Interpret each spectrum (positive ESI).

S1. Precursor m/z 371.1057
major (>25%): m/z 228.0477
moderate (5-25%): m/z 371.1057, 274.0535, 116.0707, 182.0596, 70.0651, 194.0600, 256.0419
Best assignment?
Ion formula C19H19N2O4S+; adduct and structure open. Likely class: Carboxylic acids and derivatives. Estimated probability 0.97. Retention 330 s.
Fragment ions: m/z 70.0651 C4H8N+; m/z 116.0707 C5H10NO2+; m/z 182.0596 C12H8NO+; m/z 194.0600 C13H8NO+; m/z 228.0477 C13H10NOS+; m/z 256.0419 C14H10NO2S+; m/z 274.0535 C14H12NO3S+ (C5H7NO lost); m/z 371.1057 C19H19N2O4S+ precursor

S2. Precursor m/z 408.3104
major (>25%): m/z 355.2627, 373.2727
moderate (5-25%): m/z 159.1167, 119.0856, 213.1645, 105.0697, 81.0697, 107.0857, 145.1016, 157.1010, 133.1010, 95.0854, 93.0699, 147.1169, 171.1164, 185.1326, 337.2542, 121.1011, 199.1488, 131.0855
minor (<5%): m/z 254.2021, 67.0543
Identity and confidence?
Ion formula C24H42NO4+; adduct and structure open. Likely class: Steroids and steroid derivatives. Estimated probability 1.00. Retention 335 s.
Fragment ions: m/z 67.0543 C5H7+; m/z 81.0697 C6H9+; m/z 93.0699 C7H9+; m/z 95.0854 C7H11+; m/z 105.0697 C8H9+; m/z 107.0857 C8H11+; m/z 119.0856 C9H11+; m/z 121.1011 C9H13+; m/z 131.0855 C10H11+; m/z 133.1010 C10H13+; m/z 145.1016 C11H13+; m/z 147.1169 C11H15+; m/z 157.1010 C12H13+; m/z 159.1167 C12H15+; m/z 171.1164 C13H15+; m/z 185.1326 C14H17+; m/z 199.1488 C15H19+; m/z 213.1645 C16H21+; m/z 355.2627 C24H35O2+ (2 H2O + NH3 lost); m/z 373.2727 C24H37O3+ (H2O + NH3 lost)
Chance of each structure for C24H38O4 [M+NH4]+: Apocholic acid, CC(CCC(=O)O)C1CCC2=C3CCC4CC(O)CCC4(C)C3CC(O)C21C, p=0.37; 7alpha-hydroxy-3-oxo-5beta-cholan-24-oate, CC(CCC(=O)O)C1CCC2C3C(O)CC4CC(=O)CCC4(C)C3CCC12C, p=0.07; none of these, p=0.56

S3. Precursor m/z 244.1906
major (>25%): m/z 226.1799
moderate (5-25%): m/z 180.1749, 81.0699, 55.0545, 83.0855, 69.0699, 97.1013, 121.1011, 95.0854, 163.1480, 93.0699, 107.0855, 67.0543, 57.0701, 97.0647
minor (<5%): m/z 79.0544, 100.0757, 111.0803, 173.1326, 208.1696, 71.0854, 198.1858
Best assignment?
Ion C13H26NO3+, likely [M+H]+ of C13H25NO3; structure open. Likely class: Fatty Acyls. Estimated probability 0.97. Retention 324 s.
Fragment ions: m/z 55.0545 C4H7+; m/z 57.0701 C4H9+; m/z 67.0543 C5H7+; m/z 69.0699 C5H9+; m/z 79.0544 C6H7+; m/z 81.0699 C6H9+; m/z 83.0855 C6H11+; m/z 93.0699 C7H9+; m/z 95.0854 C7H11+; m/z 97.0647 C6H9O+; m/z 97.1013 C7H13+; m/z 100.0757 C5H10NO+; m/z 107.0855 C8H11+; m/z 121.1011 C9H13+; m/z 163.1480 C12H19+ (CH7NO3 lost); m/z 180.1749 C12H22N+ (CH2O2 + H2O lost); m/z 226.1799 C13H24NO2+ (H2O lost)
Chance of each structure for C13H25NO3 [M+H]+: 13-amino-13-oxotridecanoic acid, NC(=O)CCCCCCCCCCCC(=O)O (in silico), p=0.21; none of these, p=0.79

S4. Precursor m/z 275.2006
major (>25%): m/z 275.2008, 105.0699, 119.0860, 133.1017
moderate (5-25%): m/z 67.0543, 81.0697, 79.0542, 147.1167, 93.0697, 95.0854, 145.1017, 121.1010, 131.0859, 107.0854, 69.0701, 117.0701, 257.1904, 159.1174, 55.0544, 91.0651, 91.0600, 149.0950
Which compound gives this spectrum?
Ion formula C18H27O2+; adduct and structure open. Likely class: Fatty Acyls. Estimated probability 1.00. Retention 321 s.
Fragment ions: m/z 55.0544 C4H7+; m/z 67.0543 C5H7+; m/z 69.0701 C5H9+; m/z 79.0542 C6H7+; m/z 81.0697 C6H9+; m/z 93.0697 C7H9+; m/z 95.0854 C7H11+; m/z 105.0699 C8H9+; m/z 107.0854 C8H11+; m/z 117.0701 C9H9+; m/z 119.0860 C9H11+; m/z 121.1010 C9H13+; m/z 131.0859 C10H11+; m/z 133.1017 C10H13+; m/z 145.1017 C11H13+; m/z 147.1167 C11H15+; m/z 159.1174 C12H15+; m/z 257.1904 C18H25O+ (H2O lost); m/z 275.2008 C18H27O2+ precursor

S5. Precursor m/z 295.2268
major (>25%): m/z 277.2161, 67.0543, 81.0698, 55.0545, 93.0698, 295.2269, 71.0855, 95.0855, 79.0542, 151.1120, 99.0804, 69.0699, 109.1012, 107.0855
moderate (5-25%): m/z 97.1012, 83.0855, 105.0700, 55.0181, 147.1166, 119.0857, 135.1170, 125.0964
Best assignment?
Ion formula C18H31O3+; adduct and structure open. Estimated probability 1.00. Retention 336 s.
Fragment ions: m/z 55.0181 C3H3O+; m/z 55.0545 C4H7+; m/z 67.0543 C5H7+; m/z 69.0699 C5H9+; m/z 71.0855 C5H11+; m/z 79.0542 C6H7+; m/z 81.0698 C6H9+; m/z 83.0855 C6H11+; m/z 93.0698 C7H9+; m/z 95.0855 C7H11+; m/z 97.1012 C7H13+; m/z 99.0804 C6H11O+; m/z 105.0700 C8H9+; m/z 107.0855 C8H11+; m/z 109.1012 C8H13+; m/z 119.0857 C9H11+; m/z 125.0964 C8H13O+; m/z 135.1170 C10H15+; m/z 147.1166 C11H15+; m/z 151.1120 C10H15O+; m/z 277.2161 C18H29O2+ (H2O lost); m/z 295.2269 C18H31O3+ precursor

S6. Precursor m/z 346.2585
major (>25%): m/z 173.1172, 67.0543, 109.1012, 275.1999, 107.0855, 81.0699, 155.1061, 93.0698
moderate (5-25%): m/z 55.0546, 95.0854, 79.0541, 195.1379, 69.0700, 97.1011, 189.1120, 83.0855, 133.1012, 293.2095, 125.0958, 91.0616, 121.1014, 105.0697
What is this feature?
Ion C18H36NO5+, likely [M+NH4]+ of C18H32O5; structure open. Likely class: Fatty Acyls. Estimated probability 0.96. Retention 324 s.
Fragment ions: m/z 55.0546 C4H7+; m/z 67.0543 C5H7+; m/z 69.0700 C5H9+; m/z 79.0541 C6H7+; m/z 81.0699 C6H9+; m/z 83.0855 C6H11+; m/z 93.0698 C7H9+; m/z 95.0854 C7H11+; m/z 97.1011 C7H13+; m/z 105.0697 C8H9+; m/z 107.0855 C8H11+; m/z 109.1012 C8H13+; m/z 121.1014 C9H13+; m/z 125.0958 C8H13O+; m/z 133.1012 C10H13+; m/z 155.1061 C9H15O2+; m/z 173.1172 C9H17O3+; m/z 189.1120 C9H17O4+; m/z 275.1999 C18H27O2+ (H9NO3 lost)

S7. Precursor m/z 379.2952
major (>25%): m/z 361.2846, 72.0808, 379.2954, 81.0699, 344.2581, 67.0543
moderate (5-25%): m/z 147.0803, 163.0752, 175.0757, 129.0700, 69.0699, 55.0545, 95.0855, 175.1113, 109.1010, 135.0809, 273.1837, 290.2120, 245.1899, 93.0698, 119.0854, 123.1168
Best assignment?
Ion C22H39N2O3+, likely [M+H]+ of C22H38N2O3; structure open. Estimated probability 0.74. Retention 337 s.
Fragment ions: m/z 55.0545 C4H7+; m/z 67.0543 C5H7+; m/z 69.0699 C5H9+; m/z 72.0808 C4H10N+; m/z 81.0699 C6H9+; m/z 93.0698 C7H9+; m/z 95.0855 C7H11+; m/z 109.1010 C8H13+; m/z 119.0854 C9H11+; m/z 123.1168 C9H15+; m/z 129.0700 C10H9+; m/z 135.0809 C9H11O+; m/z 147.0803 C10H11O+; m/z 163.0752 C10H11O2+; m/z 175.0757 C11H11O2+; m/z 175.1113 C12H15O+; m/z 245.1899 C17H25O+; m/z 290.2120 C18H28NO2+ (C4H11NO lost); m/z 344.2581 C22H34NO2+ (H2O + NH3 lost); m/z 361.2846 C22H37N2O2+ (H2O lost); m/z 379.2954 C22H39N2O3+ precursor

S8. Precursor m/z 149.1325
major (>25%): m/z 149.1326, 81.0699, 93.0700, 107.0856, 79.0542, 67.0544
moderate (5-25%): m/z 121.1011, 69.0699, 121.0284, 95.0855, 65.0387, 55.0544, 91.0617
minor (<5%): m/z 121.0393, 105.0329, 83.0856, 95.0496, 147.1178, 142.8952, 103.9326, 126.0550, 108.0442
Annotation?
Ion formula C11H17+; adduct and structure open. Estimated probability 1.00. Retention 334 s.
Fragment ions: m/z 55.0544 C4H7+ (C7H10 lost); m/z 65.0387 C5H5+ (C6H12 lost); m/z 67.0544 C5H7+ (C6H10 lost); m/z 69.0699 C5H9+ (C6H8 lost); m/z 79.0542 C6H7+ (C5H10 lost); m/z 81.0699 C6H9+ (C5H8 lost); m/z 83.0856 C6H11+ (C5H6 lost); m/z 93.0700 C7H9+ (C4H8 lost); m/z 95.0855 C7H11+ (C4H6 lost); m/z 107.0856 C8H11+ (C3H6 lost); m/z 121.1011 C9H13+ (C2H4 lost); m/z 149.1326 C11H17+ precursor

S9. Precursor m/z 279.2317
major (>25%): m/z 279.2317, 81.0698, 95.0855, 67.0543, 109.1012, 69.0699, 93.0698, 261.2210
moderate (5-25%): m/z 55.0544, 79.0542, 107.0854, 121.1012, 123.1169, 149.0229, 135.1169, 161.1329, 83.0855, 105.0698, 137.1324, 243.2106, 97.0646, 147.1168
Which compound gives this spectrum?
Ion formula C18H31O2+; adduct and structure open. Likely class: Fatty Acyls. Estimated probability 1.00. Retention 327 s.
Fragment ions: m/z 55.0544 C4H7+; m/z 67.0543 C5H7+; m/z 69.0699 C5H9+; m/z 79.0542 C6H7+; m/z 81.0698 C6H9+; m/z 83.0855 C6H11+; m/z 93.0698 C7H9+; m/z 95.0855 C7H11+; m/z 97.0646 C6H9O+; m/z 105.0698 C8H9+; m/z 107.0854 C8H11+; m/z 109.1012 C8H13+; m/z 121.1012 C9H13+; m/z 123.1169 C9H15+; m/z 135.1169 C10H15+; m/z 137.1324 C10H17+; m/z 147.1168 C11H15+; m/z 161.1329 C12H17+; m/z 243.2106 C18H27+ (2 H2O lost); m/z 261.2210 C18H29O+ (H2O lost); m/z 279.2317 C18H31O2+ precursor

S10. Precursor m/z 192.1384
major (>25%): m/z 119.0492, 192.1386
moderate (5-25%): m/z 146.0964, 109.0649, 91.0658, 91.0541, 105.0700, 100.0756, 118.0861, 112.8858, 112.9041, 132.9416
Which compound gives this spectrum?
C12H17NO, seen as [M+H]+; assigned to DEET, CCN(CC)C(=O)c1cccc(C)c1. Likely class: Benzene and substituted derivatives. Estimated probability 0.92. Retention 351 s.
Fragment ions: m/z 91.0541 C7H7+; m/z 100.0756 C5H10NO+ (C7H8 lost); m/z 105.0700 C8H9+ (C4H9NO lost); m/z 109.0649 C7H9O+ (C5H9N lost); m/z 119.0492 C8H7O+ (C4H11N lost); m/z 146.0964 C10H12N+ (C2H6O lost); m/z 192.1386 C12H18NO+ precursor
Chance of each structure for C12H17NO [M+H]+: DEET, CCN(CC)C(=O)c1cccc(C)c1, p=0.92; none of these, p=0.08

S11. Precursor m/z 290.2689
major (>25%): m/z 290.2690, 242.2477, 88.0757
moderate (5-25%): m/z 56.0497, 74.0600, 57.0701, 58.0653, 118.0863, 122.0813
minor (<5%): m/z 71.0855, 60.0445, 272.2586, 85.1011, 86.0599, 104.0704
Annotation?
Ion formula C16H36NO3+; adduct and structure open. Likely class: Organonitrogen compounds. Estimated probability 0.99. Retention 357 s.
Fragment ions: m/z 56.0497 C3H6N+; m/z 57.0701 C4H9+; m/z 58.0653 C3H8N+; m/z 60.0445 C2H6NO+; m/z 71.0855 C5H11+; m/z 74.0600 C3H8NO+; m/z 88.0757 C4H10NO+; m/z 118.0863 C5H12NO2+; m/z 122.0813 C4H12NO3+; m/z 242.2477 C15H32NO+ (CH4O2 lost); m/z 272.2586 C16H34NO2+ (H2O lost); m/z 290.2690 C16H36NO3+ precursor

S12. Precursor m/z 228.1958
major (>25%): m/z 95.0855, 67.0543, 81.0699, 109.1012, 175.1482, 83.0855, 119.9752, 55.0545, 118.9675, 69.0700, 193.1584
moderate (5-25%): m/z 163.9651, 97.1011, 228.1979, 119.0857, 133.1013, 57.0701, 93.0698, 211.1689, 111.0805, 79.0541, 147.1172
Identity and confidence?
Ion formula C13H26NO2+; adduct and structure open. Likely class: Fatty Acyls. Estimated probability 0.99. Retention 354 s.
Fragment ions: m/z 55.0545 C4H7+; m/z 57.0701 C4H9+; m/z 67.0543 C5H7+; m/z 69.0700 C5H9+; m/z 79.0541 C6H7+; m/z 81.0699 C6H9+; m/z 83.0855 C6H11+; m/z 93.0698 C7H9+; m/z 95.0855 C7H11+; m/z 97.1011 C7H13+; m/z 109.1012 C8H13+; m/z 111.0805 C7H11O+; m/z 119.0857 C9H11+; m/z 133.1013 C10H13+ (C3H13NO2 lost); m/z 147.1172 C11H15+ (C2H11NO2 lost); m/z 175.1482 C13H19+ (2 H2O + NH3 lost); m/z 193.1584 C13H21O+ (H2O + NH3 lost); m/z 211.1689 C13H23O2+ (NH3 lost); m/z 228.1979 C13H26NO2+ precursor

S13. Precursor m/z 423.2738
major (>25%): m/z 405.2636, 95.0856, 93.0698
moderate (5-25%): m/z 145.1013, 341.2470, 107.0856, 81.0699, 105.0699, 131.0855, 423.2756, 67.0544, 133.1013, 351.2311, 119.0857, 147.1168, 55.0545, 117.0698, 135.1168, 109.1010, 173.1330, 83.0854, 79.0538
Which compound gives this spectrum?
Ion formula probably C24H39O6+. Estimated probability 0.79. Retention 353 s.
Fragment ions: m/z 55.0545 C4H7+; m/z 67.0544 C5H7+; m/z 79.0538 C6H7+; m/z 81.0699 C6H9+; m/z 83.0854 C6H11+; m/z 93.0698 C7H9+; m/z 95.0856 C7H11+; m/z 105.0699 C8H9+; m/z 107.0856 C8H11+; m/z 109.1010 C8H13+; m/z 117.0698 C9H9+; m/z 119.0857 C9H11+; m/z 131.0855 C10H11+; m/z 133.1013 C10H13+; m/z 135.1168 C10H15+; m/z 145.1013 C11H13+; m/z 147.1168 C11H15+; m/z 173.1330 C13H17+; m/z 341.2470 C23H33O2+ (CH6O4 lost); m/z 351.2311 C24H31O2+ (H8O4 lost); m/z 405.2636 C24H37O5+ (H2O lost); m/z 423.2756 C24H39O6+ precursor

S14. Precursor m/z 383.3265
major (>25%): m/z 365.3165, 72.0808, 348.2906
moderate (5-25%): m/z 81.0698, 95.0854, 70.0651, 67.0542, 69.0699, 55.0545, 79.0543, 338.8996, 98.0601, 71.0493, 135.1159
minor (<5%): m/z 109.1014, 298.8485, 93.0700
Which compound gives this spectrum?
Ion C22H43N2O3+, likely [M+H]+ of C22H42N2O3; structure open. Estimated probability 0.98. Retention 338 s.
Fragment ions: m/z 55.0545 C4H7+; m/z 67.0542 C5H7+; m/z 69.0699 C5H9+; m/z 70.0651 C4H8N+; m/z 71.0493 C4H7O+; m/z 72.0808 C4H10N+; m/z 79.0543 C6H7+; m/z 81.0698 C6H9+; m/z 93.0700 C7H9+; m/z 95.0854 C7H11+; m/z 98.0601 C5H8NO+; m/z 109.1014 C8H13+; m/z 135.1159 C10H15+; m/z 348.2906 C22H38NO2+ (H2O + NH3 lost); m/z 365.3165 C22H41N2O2+ (H2O lost)

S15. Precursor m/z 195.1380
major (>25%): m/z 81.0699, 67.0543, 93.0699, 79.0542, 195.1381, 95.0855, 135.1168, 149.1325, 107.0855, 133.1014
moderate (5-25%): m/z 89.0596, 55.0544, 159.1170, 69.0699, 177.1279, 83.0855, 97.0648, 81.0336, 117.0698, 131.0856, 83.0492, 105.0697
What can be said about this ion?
Ion formula C12H19O2+; adduct and structure open. Estimated probability 1.00. Retention 334 s.
Fragment ions: m/z 55.0544 C4H7+; m/z 67.0543 C5H7+; m/z 69.0699 C5H9+; m/z 79.0542 C6H7+; m/z 81.0336 C5H5O+; m/z 81.0699 C6H9+; m/z 83.0492 C5H7O+; m/z 83.0855 C6H11+; m/z 93.0699 C7H9+; m/z 95.0855 C7H11+; m/z 97.0648 C6H9O+ (C6H10O lost); m/z 105.0697 C8H9+ (C4H10O2 lost); m/z 107.0855 C8H11+ (C4H8O2 lost); m/z 117.0698 C9H9+ (C3H10O2 lost); m/z 131.0856 C10H11+ (C2H8O2 lost); m/z 133.1014 C10H13+ (C2H6O2 lost); m/z 135.1168 C10H15+ (C2H4O2 lost); m/z 149.1325 C11H17+ (CH2O2 lost); m/z 159.1170 C12H15+ (2 H2O lost); m/z 177.1279 C12H17O+ (H2O lost); m/z 195.1381 C12H19O2+ precursor

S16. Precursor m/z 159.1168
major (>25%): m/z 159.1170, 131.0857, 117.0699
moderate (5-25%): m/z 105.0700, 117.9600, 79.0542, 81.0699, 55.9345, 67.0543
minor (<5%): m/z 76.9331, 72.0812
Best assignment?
Ion formula C12H15+; adduct and structure open. Possibly formed in the source. Estimated probability 1.00. Retention 335 s.
Fragment ions: m/z 67.0543 C5H7+ (C7H8 lost); m/z 79.0542 C6H7+ (C6H8 lost); m/z 81.0699 C6H9+ (C6H6 lost); m/z 105.0700 C8H9+ (C4H6 lost); m/z 117.0699 C9H9+ (C3H6 lost); m/z 131.0857 C10H11+ (C2H4 lost); m/z 159.1170 C12H15+ precursor

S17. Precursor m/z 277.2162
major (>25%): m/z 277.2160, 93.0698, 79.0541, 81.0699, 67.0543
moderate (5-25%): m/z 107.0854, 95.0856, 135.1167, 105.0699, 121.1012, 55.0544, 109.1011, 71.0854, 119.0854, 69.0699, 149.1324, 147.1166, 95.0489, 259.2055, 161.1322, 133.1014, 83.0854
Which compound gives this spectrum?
Ion formula C18H29O2+; adduct and structure open. Estimated probability 1.00. Retention 337 s.
Fragment ions: m/z 55.0544 C4H7+; m/z 67.0543 C5H7+; m/z 69.0699 C5H9+; m/z 71.0854 C5H11+; m/z 79.0541 C6H7+; m/z 81.0699 C6H9+; m/z 83.0854 C6H11+; m/z 93.0698 C7H9+; m/z 95.0489 C6H7O+; m/z 95.0856 C7H11+; m/z 105.0699 C8H9+; m/z 107.0854 C8H11+; m/z 109.1011 C8H13+; m/z 119.0854 C9H11+; m/z 121.1012 C9H13+; m/z 133.1014 C10H13+; m/z 135.1167 C10H15+; m/z 147.1166 C11H15+; m/z 149.1324 C11H17+; m/z 161.1322 C12H17+; m/z 259.2055 C18H27O+ (H2O lost); m/z 277.2160 C18H29O2+ precursor

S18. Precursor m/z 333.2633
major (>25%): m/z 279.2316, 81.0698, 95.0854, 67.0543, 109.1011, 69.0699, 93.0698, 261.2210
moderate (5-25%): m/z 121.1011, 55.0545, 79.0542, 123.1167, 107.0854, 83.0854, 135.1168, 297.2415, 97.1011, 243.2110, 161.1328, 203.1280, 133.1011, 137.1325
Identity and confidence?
Ion C18H37O5+, likely [M+H]+ of C18H36O5; structure open. Likely class: Fatty Acyls. Estimated probability 0.98. Retention 327 s.
Fragment ions: m/z 55.0545 C4H7+; m/z 67.0543 C5H7+; m/z 69.0699 C5H9+; m/z 79.0542 C6H7+; m/z 81.0698 C6H9+; m/z 83.0854 C6H11+; m/z 93.0698 C7H9+; m/z 95.0854 C7H11+; m/z 97.1011 C7H13+; m/z 107.0854 C8H11+; m/z 109.1011 C8H13+; m/z 121.1011 C9H13+; m/z 123.1167 C9H15+; m/z 133.1011 C10H13+; m/z 135.1168 C10H15+; m/z 137.1325 C10H17+; m/z 161.1328 C12H17+; m/z 203.1280 C10H19O4+; m/z 243.2110 C18H27+ (H10O5 lost); m/z 261.2210 C18H29O+ (H8O4 lost); m/z 279.2316 C18H31O2+ (3 H2O lost); m/z 297.2415 C18H33O3+ (2 H2O lost)
Chance of each structure for C18H36O5 [M+H]+: CCCCCC(O)C(O)CC(O)CCCCCCCCC(=O)O (in silico), p=0.05; 9,10,13-trihydroxystearic acid, CCCCCC(O)CCC(O)C(O)CCCCCCCC(=O)O, p=0.04; 9,12,13-trihydroxyoctadecanoic acid, CCCCCC(O)C(O)CCC(O)CCCCCCCC(=O)O (in silico), p=0.03; none of these, p=0.88

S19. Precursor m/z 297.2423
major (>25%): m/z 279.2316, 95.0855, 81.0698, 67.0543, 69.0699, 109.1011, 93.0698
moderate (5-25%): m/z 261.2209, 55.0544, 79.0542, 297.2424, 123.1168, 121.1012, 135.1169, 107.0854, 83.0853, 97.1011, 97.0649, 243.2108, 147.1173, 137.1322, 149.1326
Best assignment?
Ion formula C18H33O3+; adduct and structure open. Estimated probability 1.00. Retention 327 s.
Fragment ions: m/z 55.0544 C4H7+; m/z 67.0543 C5H7+; m/z 69.0699 C5H9+; m/z 79.0542 C6H7+; m/z 81.0698 C6H9+; m/z 83.0853 C6H11+; m/z 93.0698 C7H9+; m/z 95.0855 C7H11+; m/z 97.0649 C6H9O+; m/z 97.1011 C7H13+; m/z 107.0854 C8H11+; m/z 109.1011 C8H13+; m/z 121.1012 C9H13+; m/z 123.1168 C9H15+; m/z 135.1169 C10H15+; m/z 137.1322 C10H17+; m/z 147.1173 C11H15+; m/z 149.1326 C11H17+; m/z 243.2108 C18H27+ (3 H2O lost); m/z 261.2209 C18H29O+ (2 H2O lost); m/z 279.2316 C18H31O2+ (H2O lost); m/z 297.2424 C18H33O3+ precursor

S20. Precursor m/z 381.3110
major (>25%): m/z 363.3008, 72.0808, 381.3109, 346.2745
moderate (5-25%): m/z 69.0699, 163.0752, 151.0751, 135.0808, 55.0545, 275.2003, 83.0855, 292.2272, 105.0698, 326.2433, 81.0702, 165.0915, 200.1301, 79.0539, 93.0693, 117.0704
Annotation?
Ion formula probably C22H41N2O3+. Estimated probability 0.56. Retention 352 s.
Fragment ions: m/z 55.0545 C4H7+; m/z 69.0699 C5H9+; m/z 72.0808 C4H10N+; m/z 79.0539 C6H7+; m/z 81.0702 C6H9+; m/z 83.0855 C6H11+; m/z 93.0693 C7H9+; m/z 105.0698 C8H9+; m/z 117.0704 C9H9+; m/z 135.0808 C9H11O+; m/z 151.0751 C9H11O2+; m/z 163.0752 C10H11O2+; m/z 165.0915 C10H13O2+; m/z 292.2272 C18H30NO2+ (C4H11NO lost); m/z 346.2745 C22H36NO2+ (H2O + NH3 lost); m/z 363.3008 C22H39N2O2+ (H2O lost); m/z 381.3109 C22H41N2O3+ precursor

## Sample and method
Species: Mus musculus
Acquired on: Q Exactive
Study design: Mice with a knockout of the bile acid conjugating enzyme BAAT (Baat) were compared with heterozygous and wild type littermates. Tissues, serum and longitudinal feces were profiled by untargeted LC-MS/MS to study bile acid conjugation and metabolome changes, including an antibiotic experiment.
Genotype: heterozygous Baat knockout
Material: feces
Extract: 70% methanol
Project: BAAT knockout mouse metabolome
Keywords: Mouse, bile acid, BAAT
